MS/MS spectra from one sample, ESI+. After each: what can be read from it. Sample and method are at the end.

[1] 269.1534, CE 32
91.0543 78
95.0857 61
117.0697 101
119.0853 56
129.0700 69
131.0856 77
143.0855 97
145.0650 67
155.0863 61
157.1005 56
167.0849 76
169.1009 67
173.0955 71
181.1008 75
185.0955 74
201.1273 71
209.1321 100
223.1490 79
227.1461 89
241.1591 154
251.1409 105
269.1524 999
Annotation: Ion formula C18H21O2+; adduct and structure open. Eluted at 553 s.
Peak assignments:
- 91.0543 C7H7+
- 95.0857 C7H11+
- 117.0697 C9H9+
- 119.0853 C9H11+
- 129.0700 C10H9+
- 131.0856 C10H11+
- 143.0855 C11H11+
- 145.0650 C10H9O+
- 155.0863 C12H11+
- 157.1005 C12H13+
- 167.0849 C13H11+
- 169.1009 C13H13+
- 173.0955 C12H13O+ (loss of C6H8O)
- 181.1008 C14H13+ (loss of C4H8O2)
- 185.0955 C13H13O+ (loss of C5H8O)
- 201.1273 C14H17O+ (loss of C4H4O)
- 209.1321 C16H17+ (loss of C2H4O2)
- 223.1490 C17H19+ (loss of CH2O2)
- 241.1591 C17H21O+ (loss of CO)
- 269.1524 precursor

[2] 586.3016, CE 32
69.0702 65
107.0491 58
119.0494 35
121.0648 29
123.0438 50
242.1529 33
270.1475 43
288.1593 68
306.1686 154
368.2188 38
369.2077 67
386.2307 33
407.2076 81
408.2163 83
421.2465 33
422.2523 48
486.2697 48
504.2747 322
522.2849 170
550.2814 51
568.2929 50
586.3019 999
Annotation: Tentative composition C32H44NO9+. Eluted at 552 s.
Peak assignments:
- 69.0702 C5H9+
- 107.0491 C7H7O+
- 119.0494 C8H7O+
- 121.0648 C8H9O+
- 123.0438 C7H7O2+
- 288.1593 C17H22NO3+
- 368.2188 C20H32O6+•
- 369.2077 C23H29O4+
- 386.2307 C20H34O7+•
- 407.2076 C22H31O7+
- 408.2163 C25H30NO4+
- 421.2465 C23H35NO6+•
- 486.2697 C24H40NO9+
- 504.2747 C31H38NO5+ (loss of CH6O4)
- 522.2849 C31H40NO6+ (loss of CH2O2 + H2O)
- 550.2814 C32H40NO7+ (loss of 2 H2O)
- 568.2929 C32H42NO8+ (loss of H2O)
- 586.3019 precursor

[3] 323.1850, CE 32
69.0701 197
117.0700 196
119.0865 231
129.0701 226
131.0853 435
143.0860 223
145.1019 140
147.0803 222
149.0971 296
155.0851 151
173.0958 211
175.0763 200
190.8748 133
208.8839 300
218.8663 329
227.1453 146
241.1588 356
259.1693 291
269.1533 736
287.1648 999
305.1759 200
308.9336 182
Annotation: C18H27O5+; most likely C18H26O5 as [M+H]+. No structure assigned. Eluted at 553 s.
Peak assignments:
- 69.0701 C5H9+
- 117.0700 C9H9+
- 119.0865 C9H11+
- 129.0701 C10H9+
- 131.0853 C10H11+
- 143.0860 C11H11+
- 145.1019 C11H13+
- 147.0803 C10H11O+
- 149.0971 C10H13O+
- 155.0851 C12H11+
- 173.0958 C12H13O+
- 175.0763 C11H11O2+
- 241.1588 C17H21O+ (loss of CH6O4)
- 259.1693 C17H23O2+ (loss of CH2O2 + H2O)
- 269.1533 C18H21O2+ (loss of 3 H2O)
- 287.1648 C18H23O3+ (loss of 2 H2O)
- 305.1759 C18H25O4+ (loss of H2O)

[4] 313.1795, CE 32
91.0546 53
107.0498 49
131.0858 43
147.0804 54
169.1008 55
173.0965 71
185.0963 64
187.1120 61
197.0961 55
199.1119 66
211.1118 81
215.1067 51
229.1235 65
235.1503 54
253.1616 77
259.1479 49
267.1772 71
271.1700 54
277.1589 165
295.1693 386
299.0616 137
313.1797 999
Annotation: Ion formula C20H25O3+; adduct and structure open. Eluted at 553 s.
Peak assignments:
- 91.0546 C7H7+
- 107.0498 C7H7O+
- 131.0858 C10H11+
- 147.0804 C10H11O+
- 169.1008 C13H13+
- 173.0965 C12H13O+
- 185.0963 C13H13O+
- 187.1120 C13H15O+
- 197.0961 C14H13O+
- 199.1119 C14H15O+
- 211.1118 C15H15O+
- 215.1067 C14H15O2+ (loss of C6H10O)
- 259.1479 C20H19+ (loss of 3 H2O)
- 271.1700 C18H23O2+ (loss of C2H2O)
- 277.1589 C20H21O+ (loss of 2 H2O)
- 295.1693 C20H23O2+ (loss of H2O)
- 313.1797 precursor

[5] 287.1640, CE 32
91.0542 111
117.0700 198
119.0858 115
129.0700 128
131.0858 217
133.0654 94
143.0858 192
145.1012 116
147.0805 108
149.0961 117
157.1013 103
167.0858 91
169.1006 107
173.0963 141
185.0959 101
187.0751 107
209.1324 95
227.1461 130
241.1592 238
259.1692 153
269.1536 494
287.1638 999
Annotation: Ion formula C18H23O3+; adduct and structure open. Co-elutes with scan 3, which gives this ion as a fragment: possibly formed in the source. Eluted at 551 s.
Peak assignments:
- 91.0542 C7H7+
- 117.0700 C9H9+
- 119.0858 C9H11+
- 129.0700 C10H9+
- 131.0858 C10H11+
- 133.0654 C9H9O+
- 143.0858 C11H11+
- 145.1012 C11H13+
- 147.0805 C10H11O+
- 149.0961 C10H13O+
- 157.1013 C12H13+
- 167.0858 C13H11+
- 169.1006 C13H13+
- 173.0963 C12H13O+
- 185.0959 C13H13O+
- 187.0751 C12H11O2+
- 209.1324 C16H17+ (loss of C2H6O3)
- 241.1592 C17H21O+ (loss of CH2O2)
- 259.1692 C17H23O2+ (loss of CO)
- 269.1536 C18H21O2+ (loss of H2O)
- 287.1638 precursor

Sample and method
Source: Homo sapiens
Instrument: Thermo Q Exactive HF-X Orbitrap
Preparation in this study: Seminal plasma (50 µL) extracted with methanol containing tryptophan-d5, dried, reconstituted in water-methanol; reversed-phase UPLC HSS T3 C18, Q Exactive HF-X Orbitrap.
Birth outcome: Not-live birth
Material: seminal plasma
Clinical group: low semen quality
This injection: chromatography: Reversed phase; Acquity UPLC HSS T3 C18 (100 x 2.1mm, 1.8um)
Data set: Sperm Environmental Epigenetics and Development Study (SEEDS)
